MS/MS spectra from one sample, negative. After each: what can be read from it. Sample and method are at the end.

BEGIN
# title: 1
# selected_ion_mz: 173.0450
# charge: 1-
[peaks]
57.034,233 <C3H5O->;59.013,141 <C2H3O2->;65.070,83;81.912,95;
83.049,158 <C5H7O- loss of C2H2O4>;85.065,139 <C5H9O- loss of C2O4>;93.033,108 <C6H5O- loss of CH4O4>;104.995,179;
111.044,488 <C6H7O2- loss of CH2O3>;129.055,624 <C6H9O3- loss of CO2>;132.990,128;148.185,102;
155.034,137 <C7H7O4- loss of H2O>;173.045,1000 <C7H9O5- (precursor)>
END
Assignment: The ion is C7H9O5-. Confidence 1.00. Elutes at 55 s. CE 57.

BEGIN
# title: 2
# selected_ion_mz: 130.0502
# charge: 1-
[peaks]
88.040,1000 <C3H6NO2- loss of C2H2O>;130.050,55 <C5H8NO3- (precursor)>
END
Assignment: The ion is C5H8NO3-. Confidence 1.00. Elutes at 80 s. CE 57.
Chance of each structure for C5H9NO3 [M-H]-: N-acetylalanine, CC(=O)NC(C)C(=O)O (22%); N-Acetyl-beta-alanine, CC(=O)NCCC(=O)O (4%); something else (74%)

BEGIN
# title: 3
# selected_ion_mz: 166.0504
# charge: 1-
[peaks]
66.034,11 <C4H4N->;78.034,55 <C5H4N- loss of C3H4O3>;80.050,55 <C5H6N- loss of C3H2O3>;84.045,17 <C4H6NO- loss of C4H2O2>;
92.050,20 <C6H6N- loss of C2H2O3>;95.013,22 <C5H3O2- loss of C3H5NO>;95.037,34;122.024,19 <C6H4NO2- loss of C2H4O>;
122.060,20 <C7H8NO- loss of CO2>;124.040,174 <C6H6NO2- loss of C2H2O>;132.173,10;148.040,39 <C8H6NO2- loss of H2O>;
150.019,124 <C7H4NO3- loss of CH4>;166.050,1000 <C8H8NO3- (precursor)>
END
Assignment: C8H8NO3-; most likely C8H9NO3 as [M-H]-. No structure assigned. Confidence 0.96. Elutes at 25 s. CE 57.

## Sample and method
MS platform: Thermo Q Exactive HF hybrid Orbitrap
Study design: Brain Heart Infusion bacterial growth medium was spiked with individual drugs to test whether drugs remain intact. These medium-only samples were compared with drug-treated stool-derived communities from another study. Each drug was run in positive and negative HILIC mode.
Dose: 20 µM
Treatment: Ozagrelhydrochloride
Medium: Brain Heart Infusion
Run type: medium control
Material: bacterial growth medium
Data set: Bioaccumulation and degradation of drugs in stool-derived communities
